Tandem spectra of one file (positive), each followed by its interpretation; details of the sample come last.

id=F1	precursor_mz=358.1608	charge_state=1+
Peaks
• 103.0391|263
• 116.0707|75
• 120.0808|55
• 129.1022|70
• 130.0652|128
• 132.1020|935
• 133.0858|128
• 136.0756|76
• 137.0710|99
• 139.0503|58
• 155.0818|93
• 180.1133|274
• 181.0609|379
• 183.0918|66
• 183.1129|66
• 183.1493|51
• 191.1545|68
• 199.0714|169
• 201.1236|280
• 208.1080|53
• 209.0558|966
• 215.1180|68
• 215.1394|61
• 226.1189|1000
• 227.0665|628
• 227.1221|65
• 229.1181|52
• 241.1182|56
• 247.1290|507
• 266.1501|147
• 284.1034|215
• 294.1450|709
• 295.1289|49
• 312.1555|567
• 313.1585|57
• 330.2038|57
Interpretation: Likely formula C15H23N3O7 ([M+H]+, ion C15H24N3O7+). Estimated probability 0.81. RT = 2.1 min

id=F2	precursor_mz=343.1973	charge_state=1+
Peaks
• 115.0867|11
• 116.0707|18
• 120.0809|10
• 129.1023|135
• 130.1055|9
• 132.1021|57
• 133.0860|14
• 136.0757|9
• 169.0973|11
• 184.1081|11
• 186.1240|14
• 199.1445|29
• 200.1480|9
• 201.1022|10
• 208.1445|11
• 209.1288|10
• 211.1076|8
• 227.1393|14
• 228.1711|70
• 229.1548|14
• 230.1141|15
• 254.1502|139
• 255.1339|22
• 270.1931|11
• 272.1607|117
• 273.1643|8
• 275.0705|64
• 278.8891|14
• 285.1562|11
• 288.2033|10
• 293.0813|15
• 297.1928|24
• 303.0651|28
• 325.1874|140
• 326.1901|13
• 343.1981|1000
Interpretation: Best ion formula, uncertain: C15H27N4O5+. Estimated probability 0.81. RT = 2.1 min

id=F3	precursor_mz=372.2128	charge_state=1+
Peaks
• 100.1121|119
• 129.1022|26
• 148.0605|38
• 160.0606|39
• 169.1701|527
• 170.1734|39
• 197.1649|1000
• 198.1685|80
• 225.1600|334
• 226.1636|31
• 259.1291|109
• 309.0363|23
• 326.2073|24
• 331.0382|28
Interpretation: Likely formula C17H29N3O6 ([M+H]+, ion C17H30N3O6+). Estimated probability 0.96. RT = 2.0 min

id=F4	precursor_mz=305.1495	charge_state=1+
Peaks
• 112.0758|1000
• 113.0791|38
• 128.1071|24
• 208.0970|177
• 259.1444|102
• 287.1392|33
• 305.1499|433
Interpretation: Likely formula C16H20N2O4 ([M+H]+, ion C16H21N2O4+). Class: Carboxylic acids and derivatives. Estimated probability 0.97. RT = 2.1 min.
Ranked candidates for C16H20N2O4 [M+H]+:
- CC(=O)N1CCCC1C(=O)NC(Cc1ccccc1)C(=O)O (23%)
- CC(=O)NC(Cc1ccccc1)C(=O)N1CCCC1C(=O)O (4%)
- none of these (73%)

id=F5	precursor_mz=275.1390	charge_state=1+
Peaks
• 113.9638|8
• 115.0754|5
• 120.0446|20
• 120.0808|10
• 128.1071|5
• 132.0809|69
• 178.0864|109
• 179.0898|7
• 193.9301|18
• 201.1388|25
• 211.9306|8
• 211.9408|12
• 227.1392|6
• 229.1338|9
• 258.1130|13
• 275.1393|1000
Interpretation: Likely formula C15H18N2O3 ([M+H]+, ion C15H19N2O3+). Estimated probability 0.86. RT = 2.2 min.
Ranked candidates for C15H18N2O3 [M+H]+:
- O=C(O)C1Cc2ccccc2CN1C(=O)C1CCCN1 (16%)
- O=C(O)C1c2ccccc2CCN1C(=O)C1CCCN1 (5%)
- O=C(O)C1CCCN1C(=O)C1Cc2ccccc2CN1 (3%)
- none of these (76%)

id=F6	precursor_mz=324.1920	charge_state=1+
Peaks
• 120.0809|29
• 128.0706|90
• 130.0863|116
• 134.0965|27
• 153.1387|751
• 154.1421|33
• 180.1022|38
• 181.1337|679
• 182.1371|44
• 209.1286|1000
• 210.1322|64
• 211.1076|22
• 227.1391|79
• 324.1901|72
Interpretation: Likely formula C16H25N3O4 ([M+H]+, ion C16H26N3O4+). Estimated probability 0.98. RT = 1.9 min

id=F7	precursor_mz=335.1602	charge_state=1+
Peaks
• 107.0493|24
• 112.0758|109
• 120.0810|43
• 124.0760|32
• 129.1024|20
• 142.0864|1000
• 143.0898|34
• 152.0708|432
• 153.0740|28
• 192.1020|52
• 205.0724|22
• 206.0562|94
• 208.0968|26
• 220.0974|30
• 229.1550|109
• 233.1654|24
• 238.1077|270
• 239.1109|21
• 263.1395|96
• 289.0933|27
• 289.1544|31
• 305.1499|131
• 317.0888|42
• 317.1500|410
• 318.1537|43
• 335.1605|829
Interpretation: Likely formula C17H22N2O5 ([M+H]+, ion C17H23N2O5+). Class: Carboxylic acids and derivatives. Estimated probability 0.99. RT = 2.1 min

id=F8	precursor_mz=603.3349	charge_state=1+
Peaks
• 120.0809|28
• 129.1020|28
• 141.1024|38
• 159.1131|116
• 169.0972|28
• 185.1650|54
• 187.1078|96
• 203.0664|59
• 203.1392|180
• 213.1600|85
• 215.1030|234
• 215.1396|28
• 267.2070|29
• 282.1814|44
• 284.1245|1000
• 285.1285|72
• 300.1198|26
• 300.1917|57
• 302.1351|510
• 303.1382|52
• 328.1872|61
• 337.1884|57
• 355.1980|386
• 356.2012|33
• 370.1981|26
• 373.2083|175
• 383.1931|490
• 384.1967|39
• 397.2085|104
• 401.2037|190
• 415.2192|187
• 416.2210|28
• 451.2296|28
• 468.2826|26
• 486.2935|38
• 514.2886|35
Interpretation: Likely formula C26H46N6O10 ([M+H]+, ion C26H47N6O10+). Estimated probability 1.00. RT = 2.2 min

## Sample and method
Sample origin: Mitsuaria sp. BK045
Acquired on: Q Exactive
Study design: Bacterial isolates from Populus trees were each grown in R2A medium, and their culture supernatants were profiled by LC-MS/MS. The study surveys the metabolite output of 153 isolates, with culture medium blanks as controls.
Medium: R2A
Strain: Mitsuaria sp. BK045
Material: culture supernatant
Method: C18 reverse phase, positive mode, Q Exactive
Extract: methanol-water (1:1)
Title: Populus trees 153 microbial isolates
